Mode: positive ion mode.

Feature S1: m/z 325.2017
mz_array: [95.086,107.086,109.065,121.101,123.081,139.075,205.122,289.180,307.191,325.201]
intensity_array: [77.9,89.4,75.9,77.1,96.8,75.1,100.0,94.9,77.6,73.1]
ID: Fragment formulas: 307.191 C18H27O4+, 289.180 C18H25O3+, 205.122 C13H17O2+, 123.081 C8H11O+, 107.086 C8H11+, 95.086 C7H11+. The ion is C18H29O5+. Retention time: 266 s.

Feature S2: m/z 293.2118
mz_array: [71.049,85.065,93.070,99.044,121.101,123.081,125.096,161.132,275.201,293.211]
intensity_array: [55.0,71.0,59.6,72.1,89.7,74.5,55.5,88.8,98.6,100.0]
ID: Assigned ions: 275.201 C18H27O2+, 121.101 C9H13+. The ion is C18H29O3+. Retention time: 270 s.

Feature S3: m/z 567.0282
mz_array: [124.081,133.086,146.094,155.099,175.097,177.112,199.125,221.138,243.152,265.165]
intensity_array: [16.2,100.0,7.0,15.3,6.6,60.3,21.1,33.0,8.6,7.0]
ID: No annotation. Retention time: 270 s.

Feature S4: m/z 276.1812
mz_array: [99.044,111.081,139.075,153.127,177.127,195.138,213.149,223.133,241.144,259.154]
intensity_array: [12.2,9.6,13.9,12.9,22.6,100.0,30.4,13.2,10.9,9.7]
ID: The ion is C13H26NO5+. Retention time: 272 s.

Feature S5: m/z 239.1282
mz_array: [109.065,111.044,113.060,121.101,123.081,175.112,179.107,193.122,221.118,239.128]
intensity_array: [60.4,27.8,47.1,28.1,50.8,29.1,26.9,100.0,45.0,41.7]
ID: The ion is C13H19O4+. Retention time: 273 s.

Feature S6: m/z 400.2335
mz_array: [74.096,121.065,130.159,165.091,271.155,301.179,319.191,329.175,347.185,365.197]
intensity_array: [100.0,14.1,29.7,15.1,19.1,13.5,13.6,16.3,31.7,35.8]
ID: Fragments: 365.197 C20H29O6+, 347.185 C20H27O5+. The ion is C20H34NO7+. Retention time: 274 s.

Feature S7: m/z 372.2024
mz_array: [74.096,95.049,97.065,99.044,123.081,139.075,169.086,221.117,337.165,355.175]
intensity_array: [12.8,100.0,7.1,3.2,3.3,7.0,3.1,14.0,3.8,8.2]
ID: The ion is C18H30NO7+. Retention time: 274 s.

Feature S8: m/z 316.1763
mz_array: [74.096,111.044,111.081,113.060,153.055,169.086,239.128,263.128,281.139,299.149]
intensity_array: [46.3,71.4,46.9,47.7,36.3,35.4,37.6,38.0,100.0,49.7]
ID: The ion is C15H26NO6+. Retention time: 274 s.

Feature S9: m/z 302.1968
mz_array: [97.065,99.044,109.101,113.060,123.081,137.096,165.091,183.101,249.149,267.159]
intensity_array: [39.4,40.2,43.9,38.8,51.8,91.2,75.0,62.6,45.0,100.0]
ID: Assigned ions: 267.159 C15H23O4+, 137.096 C9H13O+. The ion is C15H28NO5+. Retention time: 275 s.

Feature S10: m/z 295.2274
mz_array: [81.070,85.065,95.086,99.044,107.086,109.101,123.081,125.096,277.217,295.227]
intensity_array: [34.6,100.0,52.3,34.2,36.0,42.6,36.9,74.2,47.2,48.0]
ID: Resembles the [M+H]+ spectrum of 1-methyl-4-(6-methylhept-5-en-2-yl)-2,3-dioxabicyclo[2.2.2]oct-5-ene (CC(C)=CCCC(C)C12C=CC(C)(CC1)OO2, m/z 237.1849); the precursor differs by +C3H6O. Likely C18H30O3, observed as [M+H]+. The formula is firmer than the structure. Retention time: 276 s.

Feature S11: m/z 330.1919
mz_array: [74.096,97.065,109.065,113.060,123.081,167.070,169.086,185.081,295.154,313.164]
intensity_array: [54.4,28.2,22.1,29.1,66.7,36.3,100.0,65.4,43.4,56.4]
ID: Fragments: 313.164 C16H25O6+, 295.154 C16H23O5+, 185.081 C9H13O4+, 169.086 C9H13O3+, 167.070 C9H11O3+, 123.081 C8H11O+. The ion is C16H28NO6+. Retention time: 277 s.

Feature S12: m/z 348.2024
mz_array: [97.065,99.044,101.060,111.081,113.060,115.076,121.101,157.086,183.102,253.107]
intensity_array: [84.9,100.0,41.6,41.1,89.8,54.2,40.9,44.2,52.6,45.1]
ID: Fragments: 115.076 C6H11O2+, 113.060 C6H9O2+, 99.044 C5H7O2+, 97.065 C6H9O+. Tentative composition C16H30NO7+. Retention time: 277 s.

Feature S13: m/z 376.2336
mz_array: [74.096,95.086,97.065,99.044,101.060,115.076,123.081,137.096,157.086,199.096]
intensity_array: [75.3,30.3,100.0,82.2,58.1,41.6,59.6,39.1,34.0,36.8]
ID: Assigned ions: 123.081 C8H11O+, 99.044 C5H7O2+, 97.065 C6H9O+. The ion is C18H34NO7+. Retention time: 278 s.

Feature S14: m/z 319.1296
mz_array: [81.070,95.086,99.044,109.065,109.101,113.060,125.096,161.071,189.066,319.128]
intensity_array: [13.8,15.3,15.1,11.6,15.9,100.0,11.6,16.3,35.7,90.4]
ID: Tentative composition C16H19N2O5+. This ion alone may not settle the call. Retention time: 278 s.

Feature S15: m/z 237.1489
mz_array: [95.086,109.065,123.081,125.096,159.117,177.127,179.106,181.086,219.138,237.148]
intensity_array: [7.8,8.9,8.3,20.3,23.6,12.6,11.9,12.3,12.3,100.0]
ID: C14H21O3+; most likely C14H20O3 as [M+H]+. No structure assigned. Retention time: 279 s.

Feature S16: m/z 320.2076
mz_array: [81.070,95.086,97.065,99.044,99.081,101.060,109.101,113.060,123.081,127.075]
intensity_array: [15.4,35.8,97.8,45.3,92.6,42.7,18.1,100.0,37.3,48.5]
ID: C15H30NO6+; most likely C15H26O6 as [M+NH4]+. No structure assigned. Retention time: 279 s.
Chance of each structure for C15H26O6 [M+NH4]+: CC1(C)OCC(C2OC(C)(C)OC2C2COC(C)(C)O2)O1, p=0.21 | something else, p=0.79

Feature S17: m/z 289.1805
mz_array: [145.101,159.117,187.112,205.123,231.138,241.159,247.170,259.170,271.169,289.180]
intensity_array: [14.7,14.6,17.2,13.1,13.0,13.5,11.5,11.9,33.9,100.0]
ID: The ion is C18H25O3+. Retention time: 281 s.

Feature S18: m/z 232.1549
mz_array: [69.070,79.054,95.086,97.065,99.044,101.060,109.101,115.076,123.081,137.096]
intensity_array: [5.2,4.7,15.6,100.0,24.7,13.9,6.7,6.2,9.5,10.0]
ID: Main product ions: 137.096 C9H13O+, 123.081 C8H11O+, 101.060 C5H9O2+, 99.044 C5H7O2+, 97.065 C6H9O+, 95.086 C7H11+. The ion is C11H22NO4+. Retention time: 283 s.

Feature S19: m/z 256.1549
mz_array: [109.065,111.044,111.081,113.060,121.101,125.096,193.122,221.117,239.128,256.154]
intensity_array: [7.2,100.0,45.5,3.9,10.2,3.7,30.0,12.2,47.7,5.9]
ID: Assigned ions: 239.128 C13H19O4+, 221.117 C13H17O3+, 193.122 C12H17O2+, 121.101 C9H13+, 111.081 C7H11O+, 111.044 C6H7O2+. The ion is C13H22NO4+. Retention time: 283 s.

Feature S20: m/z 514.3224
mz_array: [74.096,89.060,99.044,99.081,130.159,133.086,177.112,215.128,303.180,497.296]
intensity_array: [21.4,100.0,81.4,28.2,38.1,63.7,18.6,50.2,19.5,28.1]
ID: The ion is C23H48NO11+. Retention time: 284 s.

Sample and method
Source given for the study: Cyanobacteria
Instrument: Q Exactive
Study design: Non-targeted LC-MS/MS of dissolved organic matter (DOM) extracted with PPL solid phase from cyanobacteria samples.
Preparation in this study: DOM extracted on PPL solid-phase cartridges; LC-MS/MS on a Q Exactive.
Material: dissolved organic matter PPL extract
Extract: PPL solid phase extraction
Dataset: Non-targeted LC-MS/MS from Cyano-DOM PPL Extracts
